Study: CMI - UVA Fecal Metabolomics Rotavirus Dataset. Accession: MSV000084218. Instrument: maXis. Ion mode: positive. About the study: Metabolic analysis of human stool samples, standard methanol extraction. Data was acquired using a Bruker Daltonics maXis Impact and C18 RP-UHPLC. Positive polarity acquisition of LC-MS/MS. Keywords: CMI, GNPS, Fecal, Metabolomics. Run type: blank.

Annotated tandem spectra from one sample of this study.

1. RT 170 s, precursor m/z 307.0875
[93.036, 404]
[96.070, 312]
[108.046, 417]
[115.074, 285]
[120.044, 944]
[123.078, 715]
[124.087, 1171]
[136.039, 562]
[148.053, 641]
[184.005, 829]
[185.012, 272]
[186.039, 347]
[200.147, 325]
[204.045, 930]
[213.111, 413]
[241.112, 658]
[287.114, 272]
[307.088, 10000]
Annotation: Likely formula C13H14N4O3S ([M+H]+, ion C13H15N4O3S+).
Fragment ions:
307.088 C13H15N4O3S+ (precursor)
204.045 C6H10N3O3S+
185.012 C5H5N4O2S+
184.005 C5H4N4O2S+•
148.053 C9H8O2+•
136.039 C7H6NO2+
124.087 C6H10N3+
123.078 C6H9N3+•
120.044 C7H6NO+
108.046 C6H6NO+
93.036 C3H9OS+
Structure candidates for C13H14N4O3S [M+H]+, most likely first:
Cc1cc(C)nc(NS(=O)(=O)c2ccc(NC=O)cc2)n1, p=0.18
C=Nc1ccc(S(=O)(=O)Nc2nc(C)cc(C)n2)cc1O (in silico), p=0.08
formylsulfamethin, Cc1cc(NS(=O)(=O)c2ccc(NC=O)cc2)nc(C)n1, p=0.08
CC(=O)Nc1ccc(S(=O)(=O)Nc2nccc(C)n2)cc1, p=0.06
not listed, p=0.60

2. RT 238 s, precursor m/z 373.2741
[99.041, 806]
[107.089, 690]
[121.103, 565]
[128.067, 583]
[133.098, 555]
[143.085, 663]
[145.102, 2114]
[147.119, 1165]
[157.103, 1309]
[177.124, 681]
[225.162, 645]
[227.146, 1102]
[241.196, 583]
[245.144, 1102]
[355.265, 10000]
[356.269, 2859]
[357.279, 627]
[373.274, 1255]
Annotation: Composition C24H37O3+; not identified further. Likely class: Steroids and steroid derivatives.
Fragment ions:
373.274 C24H37O3+ (precursor)
355.265 C24H35O2+
241.196 C18H25+
145.102 C11H13+
143.085 C11H11+
Structure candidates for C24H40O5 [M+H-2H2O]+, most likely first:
cholic acid, CC(CCC(=O)O)C1CCC2C3C(O)CC4CC(O)CCC4(C)C3CC(O)C12C, p=0.07
Muricholic acid, CC(CCC(=O)O)C1CCC2C3C(O)C(O)C4CC(O)CCC4(C)C3CCC12C, p=0.03
not listed, p=0.90

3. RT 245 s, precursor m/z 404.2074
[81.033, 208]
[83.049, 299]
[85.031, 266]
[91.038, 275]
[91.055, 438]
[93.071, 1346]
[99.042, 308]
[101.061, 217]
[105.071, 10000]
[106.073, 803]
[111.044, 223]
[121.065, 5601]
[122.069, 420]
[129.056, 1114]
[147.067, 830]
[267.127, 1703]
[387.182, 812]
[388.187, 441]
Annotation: Likely formula C22H26O6 ([M+NH4]+, ion C22H30NO6+).
Fragment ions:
387.182 C22H27O6+
267.127 C17H17NO2+•
121.065 C8H9O+
105.071 C8H9+
93.071 C7H9+
91.055 C7H7+
Structure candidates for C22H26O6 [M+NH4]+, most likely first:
Cc1ccc(C2OC3COC(c4ccc(C)cc4)OC3C(C(O)CO)O2)cc1, p=0.47
Cc1ccc(C2OCC(C(O)C(O)C3COC(c4ccc(C)cc4)O3)O2)cc1, p=0.09
Cc1ccccc1C1OC2COC(c3ccccc3C)OC2C(C(O)CO)O1, p=0.04
Cc1ccc(C2OCC(C3OC(c4ccc(C)cc4)OC3C(O)CO)O2)cc1, p=0.03
not listed, p=0.37

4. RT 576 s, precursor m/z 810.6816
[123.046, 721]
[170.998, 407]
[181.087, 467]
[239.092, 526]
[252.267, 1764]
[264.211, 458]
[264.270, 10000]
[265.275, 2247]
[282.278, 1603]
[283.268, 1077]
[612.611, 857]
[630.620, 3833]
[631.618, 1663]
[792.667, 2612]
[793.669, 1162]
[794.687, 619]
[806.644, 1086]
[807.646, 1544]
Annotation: Level 3: HexCer 18:1;O2/24:1 | C48H91NO8 | [M+H]+. Double-bond positions are not determined.
Fragment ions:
631.618 C46H79+
630.620 C42H80NO2+
612.611 C42H78NO+
264.270 C18H34N+
239.092 C12H15O5+
181.087 C10H13O3+

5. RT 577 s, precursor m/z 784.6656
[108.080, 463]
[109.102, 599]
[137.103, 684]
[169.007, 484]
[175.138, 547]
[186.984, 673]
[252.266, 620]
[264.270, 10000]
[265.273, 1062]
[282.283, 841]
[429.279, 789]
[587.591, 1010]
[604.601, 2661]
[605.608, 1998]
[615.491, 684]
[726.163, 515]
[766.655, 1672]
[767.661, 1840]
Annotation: Level 3: HexCer 18:1;O2/22:0 | C46H89NO8 | [M+H]+.
Fragment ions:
766.655 C46H88NO7+
264.270 C18H34N+
109.102 C8H13+

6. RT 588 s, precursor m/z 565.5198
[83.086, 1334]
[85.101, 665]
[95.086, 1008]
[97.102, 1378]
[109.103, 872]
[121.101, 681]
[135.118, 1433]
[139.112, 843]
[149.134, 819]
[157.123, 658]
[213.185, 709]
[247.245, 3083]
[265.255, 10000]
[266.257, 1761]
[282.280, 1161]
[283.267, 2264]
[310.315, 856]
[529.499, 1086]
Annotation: Composition C36H69O4+; not identified further.
Fragment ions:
529.499 C36H65O2+
265.255 C18H33O+
213.185 C13H25O2+
157.123 C9H17O2+
139.112 C9H15O+
121.101 C9H13+
97.102 C7H13+
95.086 C7H11+
85.101 C6H13+
83.086 C6H11+
